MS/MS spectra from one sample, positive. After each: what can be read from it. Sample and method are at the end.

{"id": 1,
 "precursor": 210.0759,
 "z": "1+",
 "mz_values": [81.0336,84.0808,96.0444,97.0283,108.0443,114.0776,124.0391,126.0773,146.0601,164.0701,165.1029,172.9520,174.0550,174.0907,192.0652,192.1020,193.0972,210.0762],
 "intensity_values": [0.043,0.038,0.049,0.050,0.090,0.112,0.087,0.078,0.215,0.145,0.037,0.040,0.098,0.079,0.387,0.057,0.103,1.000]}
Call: Ion formula C10H12NO4+; adduct and structure open. It comes off at 0.3 min.
Peaks: m/z 210.0762 precursor; m/z 192.0652 C10H10NO3+ (H2O lost); m/z 174.0550 C10H8NO2+ (2 H2O lost); m/z 164.0701 C9H10NO2+ (CH2O2 lost); m/z 146.0601 C9H8NO+ (CH2O2 + H2O lost); m/z 124.0391 C6H6NO2+ (C4H6O2 lost); m/z 108.0443 C6H6NO+; m/z 97.0283 C5H5O2+; m/z 96.0444 C5H6NO+; m/z 81.0336 C5H5O+

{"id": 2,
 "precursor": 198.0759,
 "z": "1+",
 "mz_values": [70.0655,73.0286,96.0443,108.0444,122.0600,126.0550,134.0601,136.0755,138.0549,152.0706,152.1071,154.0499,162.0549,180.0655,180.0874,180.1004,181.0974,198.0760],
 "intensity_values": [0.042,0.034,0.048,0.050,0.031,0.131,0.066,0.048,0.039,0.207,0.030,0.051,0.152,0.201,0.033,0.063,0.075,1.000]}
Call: Ion formula C9H12NO4+; adduct and structure open. It comes off at 0.3 min.
Peaks: m/z 198.0760 precursor; m/z 180.0655 C9H10NO3+ (H2O lost); m/z 162.0549 C9H8NO2+ (2 H2O lost); m/z 154.0499 C7H8NO3+ (C2H4O lost); m/z 152.0706 C8H10NO2+ (CH2O2 lost); m/z 138.0549 C7H8NO2+ (C2H4O2 lost); m/z 136.0755 C8H10NO+ (CH2O3 lost); m/z 134.0601 C8H8NO+ (CH2O2 + H2O lost); m/z 126.0550 C6H8NO2+ (C3H4O2 lost); m/z 122.0600 C7H8NO+ (C2H4O3 lost); m/z 108.0444 C6H6NO+ (C3H6O3 lost); m/z 96.0443 C5H6NO+; m/z 73.0286 C3H5O2+; m/z 70.0655 C4H8N+

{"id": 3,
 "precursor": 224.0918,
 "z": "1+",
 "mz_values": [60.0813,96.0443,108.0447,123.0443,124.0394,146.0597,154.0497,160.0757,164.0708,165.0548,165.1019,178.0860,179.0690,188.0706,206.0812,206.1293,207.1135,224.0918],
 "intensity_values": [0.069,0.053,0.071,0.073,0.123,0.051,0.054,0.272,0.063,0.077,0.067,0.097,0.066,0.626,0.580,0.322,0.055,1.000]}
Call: Ion formula C11H14NO4+; adduct and structure open. It comes off at 0.4 min.
Peaks: m/z 224.0918 precursor; m/z 206.0812 C11H12NO3+ (H2O lost); m/z 188.0706 C11H10NO2+ (2 H2O lost); m/z 178.0860 C10H12NO2+ (CH2O2 lost); m/z 165.0548 C9H9O3+ (C2H5NO lost); m/z 164.0708 C9H10NO2+ (C2H4O2 lost); m/z 160.0757 C10H10NO+ (CH2O2 + H2O lost); m/z 154.0497 C7H8NO3+ (C4H6O lost); m/z 146.0597 C9H8NO+ (C2H6O3 lost); m/z 124.0394 C6H6NO2+; m/z 123.0443 C7H7O2+; m/z 108.0447 C6H6NO+; m/z 96.0443 C5H6NO+; m/z 60.0813 C3H10N+

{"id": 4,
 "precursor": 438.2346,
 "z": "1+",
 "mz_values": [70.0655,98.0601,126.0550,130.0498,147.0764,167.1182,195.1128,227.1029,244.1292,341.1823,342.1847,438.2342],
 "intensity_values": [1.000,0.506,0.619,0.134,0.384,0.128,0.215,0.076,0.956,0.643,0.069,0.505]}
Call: Ion C20H32N5O6+, likely [M+H]+ of C20H31N5O6; structure open. Likely class: Polypeptides. It comes off at 0.4 min.
Peaks: m/z 438.2342 precursor; m/z 341.1823 C15H25N4O5+ (C5H7NO lost); m/z 244.1292 C10H18N3O4+; m/z 227.1029 C10H15N2O4+; m/z 195.1128 C10H15N2O2+; m/z 167.1182 C9H15N2O+; m/z 147.0764 C5H11N2O3+; m/z 130.0498 C5H8NO3+; m/z 126.0550 C6H8NO2+; m/z 98.0601 C5H8NO+; m/z 70.0655 C4H8N+
Chance of each structure for C20H31N5O6 [M+H]+: 0.22 NC(=O)CCC(NC(=O)C1CCCN1C(=O)C1CCCN1C(=O)C1CCCN1)C(=O)O (in silico); 0.78 other

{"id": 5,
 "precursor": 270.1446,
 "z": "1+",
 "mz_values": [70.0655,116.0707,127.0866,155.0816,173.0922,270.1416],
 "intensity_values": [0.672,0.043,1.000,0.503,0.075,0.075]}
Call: Ion formula C12H20N3O4+; adduct and structure open. Likely class: Polypeptides. It comes off at 0.4 min.
Peaks: m/z 173.0922 C7H13N2O3+ (C5H7NO lost); m/z 155.0816 C7H11N2O2+; m/z 127.0866 C6H11N2O+; m/z 116.0707 C5H10NO2+; m/z 70.0655 C4H8N+

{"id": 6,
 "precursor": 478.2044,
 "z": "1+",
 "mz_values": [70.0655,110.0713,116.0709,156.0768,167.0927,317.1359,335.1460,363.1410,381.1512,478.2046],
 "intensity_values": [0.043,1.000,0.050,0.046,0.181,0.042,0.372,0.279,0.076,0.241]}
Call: Ion C20H28N7O7+, likely [M+H]+ of C20H27N7O7; structure open. Likely class: Polypeptides. It comes off at 0.4 min.
Peaks: m/z 478.2046 precursor; m/z 381.1512 C15H21N6O6+ (C5H7NO lost); m/z 363.1410 C15H19N6O5+; m/z 335.1460 C14H19N6O4+; m/z 317.1359 C14H17N6O3+; m/z 167.0927 C7H11N4O+; m/z 156.0768 C6H10N3O2+; m/z 116.0709 C5H10NO2+; m/z 110.0713 C5H8N3+; m/z 70.0655 C4H8N+
Chance of each structure for C20H27N7O7 [M+H]+: 0.18 O=C(CNC(=O)C1CCC(=O)N1)NCC(=O)NC(Cc1cnc[nH]1)C(=O)N1CCCC1C(=O)O (in silico); 0.82 other

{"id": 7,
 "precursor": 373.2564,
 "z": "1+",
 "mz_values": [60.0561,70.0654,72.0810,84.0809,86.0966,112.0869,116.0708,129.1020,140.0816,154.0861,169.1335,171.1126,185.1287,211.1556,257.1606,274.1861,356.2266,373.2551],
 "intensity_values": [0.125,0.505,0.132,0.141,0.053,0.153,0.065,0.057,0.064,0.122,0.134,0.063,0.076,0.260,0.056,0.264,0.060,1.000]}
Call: Ion C16H33N6O4+, likely [M+H]+ of C16H32N6O4; structure open. It comes off at 0.4 min.
Peaks: m/z 373.2551 precursor; m/z 257.1606 C11H21N4O3+; m/z 211.1556 C10H19N4O+; m/z 185.1287 C9H17N2O2+; m/z 171.1126 C8H15N2O2+; m/z 169.1335 C9H17N2O+; m/z 154.0861 C8H12NO2+; m/z 140.0816 C6H10N3O+; m/z 129.1020 C6H13N2O+; m/z 116.0708 C5H10NO2+; m/z 112.0869 C5H10N3+; m/z 86.0966 C5H12N+; m/z 84.0809 C5H10N+; m/z 72.0810 C4H10N+; m/z 70.0654 C4H8N+
Chance of each structure for C16H32N6O4 [M+H]+: 0.50 Arg-Val-Val, CC(C)C(NC(=O)C(NC(=O)C(N)CCCN=C(N)N)C(C)C)C(=O)O; 0.50 other

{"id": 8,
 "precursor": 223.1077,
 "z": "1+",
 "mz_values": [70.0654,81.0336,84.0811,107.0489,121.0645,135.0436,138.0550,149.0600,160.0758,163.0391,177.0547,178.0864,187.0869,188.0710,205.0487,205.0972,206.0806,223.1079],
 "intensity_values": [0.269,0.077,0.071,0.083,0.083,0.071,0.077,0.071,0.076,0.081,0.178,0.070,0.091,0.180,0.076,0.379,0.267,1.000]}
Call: Ion formula C11H15N2O3+; adduct and structure open. It comes off at 0.4 min.
Peaks: m/z 223.1079 precursor; m/z 206.0806 C11H12NO3+ (NH3 lost); m/z 205.0972 C11H13N2O2+ (H2O lost); m/z 188.0710 C11H10NO2+ (H2O + NH3 lost); m/z 187.0869 C11H11N2O+ (2 H2O lost); m/z 178.0864 C10H12NO2+ (CH3NO lost); m/z 177.0547 C10H9O3+ (CH6N2 lost); m/z 163.0391 C9H7O3+ (C2H8N2 lost); m/z 160.0758 C10H10NO+ (CH5NO2 lost); m/z 149.0600 C9H9O2+ (C2H6N2O lost); m/z 138.0550 C7H8NO2+ (C4H7NO lost); m/z 135.0436 C8H7O2+ (C3H8N2O lost); m/z 121.0645 C8H9O+; m/z 107.0489 C7H7O+; m/z 84.0811 C5H10N+; m/z 81.0336 C5H5O+; m/z 70.0654 C4H8N+

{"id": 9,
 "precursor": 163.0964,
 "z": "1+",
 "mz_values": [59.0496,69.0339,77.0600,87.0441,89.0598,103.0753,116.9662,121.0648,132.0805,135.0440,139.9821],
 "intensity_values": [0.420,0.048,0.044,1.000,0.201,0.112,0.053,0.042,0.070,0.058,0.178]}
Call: Ion C7H15O4+, likely [M+H]+ of C7H14O4; structure open. It comes off at 0.5 min.
Peaks: m/z 103.0753 C5H11O2+ (C2H4O2 lost); m/z 89.0598 C4H9O2+ (C3H6O2 lost); m/z 87.0441 C4H7O2+ (C3H8O2 lost); m/z 77.0600 C3H9O2+ (C4H6O2 lost); m/z 69.0339 C4H5O+ (C3H10O3 lost); m/z 59.0496 C3H7O+

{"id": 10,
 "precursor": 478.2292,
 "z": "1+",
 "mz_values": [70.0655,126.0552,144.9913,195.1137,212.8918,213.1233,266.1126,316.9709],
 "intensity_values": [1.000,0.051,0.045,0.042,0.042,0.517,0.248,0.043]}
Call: Ion C22H32N5O7+, likely [M+H]+ of C22H31N5O7; structure open. It comes off at 1.0 min.
Peaks: m/z 266.1126 C12H16N3O4+; m/z 213.1233 C10H17N2O3+; m/z 195.1137 C10H15N2O2+; m/z 126.0552 C6H8NO2+; m/z 70.0655 C4H8N+
Chance of each structure for C22H31N5O7 [M+H]+: 0.20 O=C1CCC(C(=O)NCC(=O)N2CCCC2C(=O)N2CCCC2C(=O)N2CCCC2C(=O)O)N1 (in silico); 0.80 other

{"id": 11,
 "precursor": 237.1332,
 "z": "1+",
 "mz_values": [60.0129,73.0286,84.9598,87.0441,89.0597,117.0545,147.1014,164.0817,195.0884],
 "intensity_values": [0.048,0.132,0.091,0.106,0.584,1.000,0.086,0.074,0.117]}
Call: Ion C10H21O6+, likely [M+H]+ of C10H20O6; structure open. It comes off at 2.0 min.
Peaks: m/z 147.1014 C7H15O3+ (C3H6O3 lost); m/z 117.0545 C5H9O3+; m/z 89.0597 C4H9O2+; m/z 87.0441 C4H7O2+; m/z 73.0286 C3H5O2+
Chance of each structure for C10H20O6 [M+H]+: 0.14 methyl 2-[2-[2-(2-methoxyethoxy)ethoxy]ethoxy]acetate, COCCOCCOCCOCC(=O)OC; 0.86 other

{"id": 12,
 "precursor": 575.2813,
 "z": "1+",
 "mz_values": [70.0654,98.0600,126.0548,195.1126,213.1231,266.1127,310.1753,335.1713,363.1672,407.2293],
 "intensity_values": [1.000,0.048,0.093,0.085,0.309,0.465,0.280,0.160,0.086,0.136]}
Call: Ion C27H39N6O8+, likely [M+H]+ of C27H38N6O8; structure open. It comes off at 2.2 min.
Peaks: m/z 407.2293 C20H31N4O5+; m/z 363.1672 C17H23N4O5+; m/z 335.1713 C16H23N4O4+; m/z 310.1753 C15H24N3O4+; m/z 266.1127 C12H16N3O4+; m/z 213.1231 C10H17N2O3+; m/z 195.1126 C10H15N2O2+; m/z 126.0548 C6H8NO2+; m/z 98.0600 C5H8NO+; m/z 70.0654 C4H8N+
Chance of each structure for C27H38N6O8 [M+H]+: 0.19 O=C1CCC(C(=O)NCC(=O)N2CCCC2C(=O)N2CCCC2C(=O)N2CCCC2C(=O)N2CCCC2C(=O)O)N1 (in silico); 0.81 other

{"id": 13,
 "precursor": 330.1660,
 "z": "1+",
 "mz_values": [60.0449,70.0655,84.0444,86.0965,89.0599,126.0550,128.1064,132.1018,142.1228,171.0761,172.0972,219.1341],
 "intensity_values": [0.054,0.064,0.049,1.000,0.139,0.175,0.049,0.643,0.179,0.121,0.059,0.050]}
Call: Ion C14H24N3O6+, likely [M+H]+ of C14H23N3O6; structure open. Likely class: Carboxylic acids and derivatives. It comes off at 2.2 min.
Peaks: m/z 219.1341 C9H19N2O4+; m/z 172.0972 C8H14NO3+; m/z 171.0761 C7H11N2O3+; m/z 142.1228 C8H16NO+; m/z 132.1018 C6H14NO2+; m/z 128.1064 C7H14NO+; m/z 126.0550 C6H8NO2+; m/z 89.0599 C4H9O2+; m/z 86.0965 C5H12N+; m/z 84.0444 C4H6NO+; m/z 70.0655 C4H8N+; m/z 60.0449 C2H6NO+
Chance of each structure for C14H23N3O6 [M+H]+: 0.07 CC(C)CC(NC(=O)C(CO)NC(=O)C1CCC(=O)N1)C(=O)O (in silico); 0.07 CCC(C)C(NC(=O)C(CO)NC(=O)C1CCC(=O)N1)C(=O)O (in silico); 0.86 other

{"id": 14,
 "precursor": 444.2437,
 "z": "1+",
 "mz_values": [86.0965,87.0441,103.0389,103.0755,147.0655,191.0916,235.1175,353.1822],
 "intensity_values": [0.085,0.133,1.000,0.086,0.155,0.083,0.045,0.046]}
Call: Ion C18H38NO11+, likely [M+NH4]+ of C18H34O11; structure open. Likely class: Carboxylic acids and derivatives. It comes off at 2.5 min.
Peaks: m/z 235.1175 C10H19O6+; m/z 191.0916 C8H15O5+; m/z 147.0655 C6H11O4+; m/z 103.0755 C5H11O2+; m/z 103.0389 C4H7O3+; m/z 87.0441 C4H7O2+
Chance of each structure for C18H34O11 [M+NH4]+: 0.12 CCOC(=O)COCCOCCOCCOCCOCCOCCOCC(=O)O (in silico); 0.05 COC(=O)COCCOCCOCCOCCOCCOCCOCC(=O)OC; 0.05 COC(=O)CCOCCOCCOCCOCCOCCOCCOCC(=O)O; 0.78 other

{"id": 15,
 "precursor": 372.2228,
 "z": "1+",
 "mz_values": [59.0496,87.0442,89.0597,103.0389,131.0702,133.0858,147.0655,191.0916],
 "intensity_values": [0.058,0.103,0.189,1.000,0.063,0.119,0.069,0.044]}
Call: Ion C15H34NO9+, likely [M+NH4]+ of C15H30O9; structure open. Likely class: Carboxylic acids and derivatives. It comes off at 2.6 min.
Peaks: m/z 191.0916 C8H15O5+; m/z 147.0655 C6H11O4+; m/z 133.0858 C6H13O3+; m/z 131.0702 C6H11O3+; m/z 103.0389 C4H7O3+; m/z 89.0597 C4H9O2+; m/z 87.0442 C4H7O2+; m/z 59.0496 C3H7O+
Chance of each structure for C15H30O9 [M+NH4]+: 0.14 O=C(O)CCOCCOCCOCCOCCOCCOCCO; 0.08 COC(=O)COCCOCCOCCOCCOCCOCCO; 0.05 O=COCCOCCOCCOCCOCCOCCOCCO (in silico); 0.73 other

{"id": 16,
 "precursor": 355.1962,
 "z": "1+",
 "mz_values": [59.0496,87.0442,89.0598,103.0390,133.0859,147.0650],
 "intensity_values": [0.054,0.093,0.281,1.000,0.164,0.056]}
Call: Ion C15H31O9+, likely [M+H]+ of C15H30O9; structure open. It comes off at 2.6 min.
Peaks: m/z 147.0650 C6H11O4+; m/z 133.0859 C6H13O3+; m/z 103.0390 C4H7O3+; m/z 89.0598 C4H9O2+; m/z 87.0442 C4H7O2+; m/z 59.0496 C3H7O+

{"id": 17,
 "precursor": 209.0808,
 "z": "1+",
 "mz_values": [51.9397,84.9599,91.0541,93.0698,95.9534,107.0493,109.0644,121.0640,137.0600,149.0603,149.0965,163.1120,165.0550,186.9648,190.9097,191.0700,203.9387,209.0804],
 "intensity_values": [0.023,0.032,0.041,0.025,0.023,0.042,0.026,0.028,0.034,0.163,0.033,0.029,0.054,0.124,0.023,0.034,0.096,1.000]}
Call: Ion formula C11H13O4+; adduct and structure open. It comes off at 2.8 min.
Peaks: m/z 209.0804 precursor; m/z 191.0700 C11H11O3+ (H2O lost); m/z 165.0550 C9H9O3+ (C2H4O lost); m/z 149.0603 C9H9O2+ (C2H4O2 lost); m/z 137.0600 C8H9O2+ (C3H4O2 lost); m/z 121.0640 C8H9O+ (C3H4O3 lost); m/z 109.0644 C7H9O+; m/z 107.0493 C7H7O+; m/z 93.0698 C7H9+; m/z 91.0541 C7H7+
Chance of each structure for C11H14O5 [M+H-H2O]+: 0.17 Genipin, COC(=O)C1=COC(O)C2C(CO)=CCC12; 0.83 other

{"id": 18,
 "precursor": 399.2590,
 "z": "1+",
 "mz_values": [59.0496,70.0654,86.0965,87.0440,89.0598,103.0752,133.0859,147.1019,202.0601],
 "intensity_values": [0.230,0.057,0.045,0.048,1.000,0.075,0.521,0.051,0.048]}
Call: Ion C18H39O9+, likely [M+H]+ of C18H38O9; structure open. Likely class: Organooxygen compounds. It comes off at 3.0 min.
Peaks: m/z 147.1019 C7H15O3+; m/z 133.0859 C6H13O3+; m/z 103.0752 C5H11O2+; m/z 89.0598 C4H9O2+; m/z 87.0440 C4H7O2+; m/z 59.0496 C3H7O+

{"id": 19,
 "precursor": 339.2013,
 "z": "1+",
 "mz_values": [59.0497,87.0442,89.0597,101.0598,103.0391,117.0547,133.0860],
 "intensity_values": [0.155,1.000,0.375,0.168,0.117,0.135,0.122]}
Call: Ion C15H31O8+, likely [M+H]+ of C15H30O8; structure open. It comes off at 3.0 min.
Peaks: m/z 133.0860 C6H13O3+; m/z 117.0547 C5H9O3+; m/z 103.0391 C4H7O3+; m/z 101.0598 C5H9O2+; m/z 89.0597 C4H9O2+; m/z 87.0442 C4H7O2+; m/z 59.0497 C3H7O+
Chance of each structure for C15H30O8 [M+H]+: 0.10 COCCOCCOCCOCCOCCOCCC(=O)OC; 0.04 CCOC(=O)COCCOCCOCCOCCOCCOC; 0.86 other

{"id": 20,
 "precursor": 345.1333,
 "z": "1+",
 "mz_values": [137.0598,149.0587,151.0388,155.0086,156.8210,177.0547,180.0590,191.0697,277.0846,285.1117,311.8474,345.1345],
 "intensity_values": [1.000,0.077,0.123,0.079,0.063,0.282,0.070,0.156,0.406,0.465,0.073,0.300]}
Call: Ion formula C19H21O6+; adduct and structure open. It comes off at 3.0 min.
Peaks: m/z 345.1345 precursor; m/z 285.1117 C17H17O4+ (C2H4O2 lost); m/z 191.0697 C11H11O3+; m/z 177.0547 C10H9O3+; m/z 151.0388 C8H7O3+; m/z 149.0587 C9H9O2+; m/z 137.0598 C8H9O2+

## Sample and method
Sample origin: Homo sapiens
MS platform: Q Exactive
Material: saliva
Time: 16:00 h
Extract: 80% methanol
Project: SEED - Saliva Dataset
Keywords: saliva, human, SEED
